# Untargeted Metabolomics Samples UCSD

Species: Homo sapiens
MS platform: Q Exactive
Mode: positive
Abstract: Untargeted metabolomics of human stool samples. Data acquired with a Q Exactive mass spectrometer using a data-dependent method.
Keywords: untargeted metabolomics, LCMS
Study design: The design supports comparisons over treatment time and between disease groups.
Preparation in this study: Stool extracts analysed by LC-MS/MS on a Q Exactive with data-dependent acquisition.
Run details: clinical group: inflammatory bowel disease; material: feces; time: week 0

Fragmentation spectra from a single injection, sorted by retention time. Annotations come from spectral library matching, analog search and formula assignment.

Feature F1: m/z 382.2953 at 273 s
S (40-100%): 382.2954 [C22H40NO4+ precursor]	85.0286 [C4H5O2+]	69.0702 [C5H9+]
M (10-40%): 162.1127	123.1171 [C9H15+]	109.1014 [C8H13+]	95.0856 [C7H11+]	60.0812 [C3H10N+]
W (0-10%): 203.1797 [C15H23+]	189.1643	153.1278	147.1170 [C11H15+]	144.1022 [C7H14NO2+]	121.1015 [C9H13+]	107.0857	97.1013 [C7H13+]	83.0857 [C6H11+]	81.0701 [C6H9+]
Call: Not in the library, but it fragments like CAR 18:2 offset by -42.0470 = -C3H6. Ion C22H40NO4+, neutral C22H39NO4. The formula is firmer than the structure.

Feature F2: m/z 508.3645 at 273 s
S (40-100%): 454.3318 [C29H44NO3+ (loss of 3 H2O)]	379.2998 [C27H39O+]	253.1953 [C19H25+]	145.1015 [C11H13+]
M (10-40%): 455.3351	255.2110	241.1953 [C18H25+]	227.1796 [C17H23+]	213.1642 [C16H21+]	200.1287 [C10H18NO3+]	171.1171 [C13H15+]	159.1171 [C12H15+]	109.1014 [C8H13+]	107.0857 [C8H11+]	97.1013	95.0856 [C7H11+]	81.0701 [C6H9+]	76.0396
Call: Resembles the [M+H]+ spectrum of a known compound (CC(CCCNCC(=O)O)C1CCC2C3C(O)CC4CC(O)CCC4(C)C3CC(O)C12C, m/z 452.3370); the precursor differs by +C3H4O. That gives C29H49NO6 ([M+H]+). The link is tentative.

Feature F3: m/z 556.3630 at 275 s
S (40-100%): 337.2530 [C24H33O+]	166.0865 [C9H12NO2+ from *NC(Cc1ccccc1)C(=O)O]	120.0811 [C8H10N+ phenylalanine immonium]
M (10-40%): 502.3320 [C33H44NO3+ (loss of 3 H2O)]	338.2568	319.2423 [C24H31+]	227.1433 [C16H19O+]	213.1641 [C16H21+]	209.1331 [C16H17+]
W (0-10%): 503.3350	248.1283 [C14H18NO3+ from *C(C)CCC(=O)NC(Cc1ccccc1)C(=O)O]	227.1798 [C17H23+]	199.1488 [C15H19+]	159.1172 [C12H15+]	133.1016 [C10H13+]	105.0700 [C8H9+]	95.0856 [C7H11+]	81.0701
Call: Level 2: Phe-CA | C33H49NO6 | [M+H]+ | CC(CCC(=O)NC(Cc1ccccc1)C(=O)O)C1CCC2C3C(O)CC4CC(O)CCC4(C)C3CC(O)C12C

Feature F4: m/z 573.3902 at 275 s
S (40-100%): 166.0865 [C9H12NO2+]	120.0811 [C8H10N+]
M (10-40%): 503.3358	502.3321 [C33H44NO3+ (loss of H9NO3)]	338.2564	337.2531 [C24H33O+]	319.2422 [C24H31+]	227.1432 [C16H19O+]	209.1330 [C16H17+]	167.0900	95.0857 [C7H11+]
W (0-10%): 320.2465	213.1641 [C16H21+]	159.1170 [C12H15+]	121.1013 [C9H13+]	107.0858 [C8H11+]	105.0702 [C8H9+]	81.0701 [C6H9+]
Call: C33H49NO6, [M+NH4]+: Phe-CA or an isomer (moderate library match). CC(CCC(=O)NC(Cc1ccccc1)C(=O)O)C1CCC2C3C(O)CC4CC(O)CCC4(C)C3CC(O)C12C

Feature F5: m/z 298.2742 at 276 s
S (40-100%): 298.2741 [C18H36NO2+ precursor]	280.2633 [C18H34NO+ (loss of H2O)]	279.2321	239.2006 [C15H27O2+ (loss of C3H9N)]	109.1014 [C8H13+]	95.0856 [C7H11+]	81.0701 [C6H9+]	73.0287 [C3H5O2+]	67.0546 [C5H7+]
M (10-40%): 280.2363	135.1173 [C10H15+]	123.1170 [C9H15+]	121.1014 [C9H13+]	107.0856 [C8H11+]	97.1013 [C7H13+]	93.0700 [C7H9+]	83.0856 [C6H11+]	69.0702 [C5H9+]
Call: Ion formula C18H36NO2+; adduct and structure open.

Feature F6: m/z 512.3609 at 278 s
S (40-100%): 162.1126 [C7H16NO3+]	121.0650 [C8H9O+]	81.0700 [C6H9+]
M (10-40%): 159.1172 [C12H15+]	145.1016 [C11H13+]	138.0916	135.1172 [C10H15+]	135.0808 [C9H11O+]	133.1015 [C10H13+]	131.0858 [C10H11+]	121.1014 [C9H13+]	119.0858 [C9H11+]	109.1014 [C8H13+]	107.0858 [C8H11+]	99.0805 [C6H11O+]	95.0856 [C7H11+]	93.0699 [C7H9+]	67.0546 [C5H7+]
Call: Ion formula C28H50NO7+; adduct and structure open.

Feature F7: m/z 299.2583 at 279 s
S (40-100%): 245.2266 [C18H29+ (loss of 3 H2O)]	111.1170 [C8H15+]	97.1013 [C7H13+]	95.0856 [C7H11+]	83.0857 [C6H11+]	81.0701 [C6H9+]	69.0702 [C5H9+]
M (10-40%): 263.2372 [C18H31O+ (loss of 2 H2O)]	161.1327 [C12H17+]	149.1328 [C11H17+]	147.1171 [C11H15+]	135.1172 [C10H15+]	133.1015 [C10H13+]	121.1015 [C9H13+]	119.0858 [C9H11+]	109.1014 [C8H13+]	57.0704 [C4H9+]	55.0547 [C4H7+]
Call: Ion formula C18H35O3+; adduct and structure open. Possibly formed in the source.

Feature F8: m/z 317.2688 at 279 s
S (40-100%): 263.2372 [C18H31O+ (loss of 3 H2O)]	245.2267 [C18H29+ (loss of H8O4)]	111.1171 [C8H15+]	97.1014 [C7H13+]	95.0857 [C7H11+]	83.0857 [C6H11+]	81.0701 [C6H9+]	69.0703 [C5H9+]
M (10-40%): 161.1327 [C12H17+]	149.1328 [C11H17+]	147.1172 [C11H15+]	135.1172 [C10H15+]	133.1016 [C10H13+]	123.1171 [C9H15+]	121.1015 [C9H13+]	109.1015 [C8H13+]	57.0704 [C4H9+]	55.0548 [C4H7+]
Call: C18H37O4+; most likely C18H36O4 as [M+H]+. No structure assigned. Likely class: Fatty Acyls.

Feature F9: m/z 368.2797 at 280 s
S (40-100%): 85.0285 [C4H5O2+]
M (10-40%): 368.2798 [C21H38NO4+ precursor]	309.2062 [C18H29O4+ (loss of C3H9N)]
W (0-10%): 310.2097	207.1747	144.1022	109.1014	95.0856	95.0492	86.0319	81.0701	60.0812 [C3H10N+]
Call: CAR 14:2, C21H37NO4, [M+H]+; acylcarnitine by its class-specific fragments.

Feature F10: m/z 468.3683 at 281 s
S (40-100%): 415.3215 [C27H43O3+ (loss of 2 H2O + NH3)]	397.3104 [C27H41O2+ (loss of H9NO3)]	85.0286 [C4H5O2+]
M (10-40%): 398.3139	189.1638 [C14H21+]	161.1326 [C12H17+]	159.1171 [C12H15+]	147.1172 [C11H15+]	133.1016 [C10H13+]	121.1015 [C9H13+]	119.0858 [C9H11+]	107.0858 [C8H11+]	105.0701 [C8H9+]	95.0856 [C7H11+]	93.0700 [C7H9+]	81.0702 [C6H9+]	67.0546 [C5H7+]	60.0813 [C3H10N+]
Call: [M+H]+ of CAR 20:2;O, C27H49NO5 (rule-based lipid annotation).

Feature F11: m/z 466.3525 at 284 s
S (40-100%): 395.2947 [C27H39O2+ (loss of H9NO3)]
M (10-40%): 431.3156 [C27H43O4+ (loss of H2O + NH3)]	414.3090	413.3053 [C27H41O3+ (loss of 2 H2O + NH3)]	396.2981	377.2840 [C27H37O+ (loss of H11NO4)]	313.2163	295.2059	287.2007	269.1902	251.1795 [C19H23+]	225.1640 [C17H21+]	223.1482 [C17H19+]	171.1170 [C13H15+]	169.1015 [C13H13+]	145.1015 [C11H13+]	143.0859 [C11H11+]	95.0856 [C7H11+]
Call: C27H48NO5+; most likely C27H44O5 as [M+NH4]+. No structure assigned. Likely class: Steroids and steroid derivatives.
Possible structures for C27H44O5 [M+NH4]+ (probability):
  3alpha,12alpha-Dihydroxy-7-oxo-5beta-cholestan-26-oic acid, CC(CCCC(C)C1CCC2C3C(=O)CC4CC(O)CCC4(C)C3CC(O)C12C)C(=O)O (0.15)
  CC1(C)CCC(C(C)(O)C2CCC3(O)C4=CCC5CC(O)C(O)CC5(C)C4CCC23C)O1 (0.04)
  none of these (0.81)

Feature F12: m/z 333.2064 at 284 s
S (40-100%): 197.0813 [C10H13O4+]	85.0286 [C4H5O2+]
M (10-40%): 333.2054 [C20H29O4+ precursor]	315.1596	235.0966 [C13H15O4+ (loss of C7H14)]	133.1016 [C10H13+]	119.0859 [C9H11+]	109.1016 [C8H13+]	81.0702 [C6H9+]
W (0-10%): 287.1659 [C18H23O3+ (loss of C2H6O)]	221.0812 [C12H13O4+]	198.0856	169.0860 [C9H13O3+]	125.0970 [C8H13O+]	107.0858 [C8H11+]	105.0701 [C8H9+]	95.0858 [C7H11+]	93.0701 [C7H9+]
Call: Ion formula C20H29O4+; adduct and structure open. Possibly formed in the source.
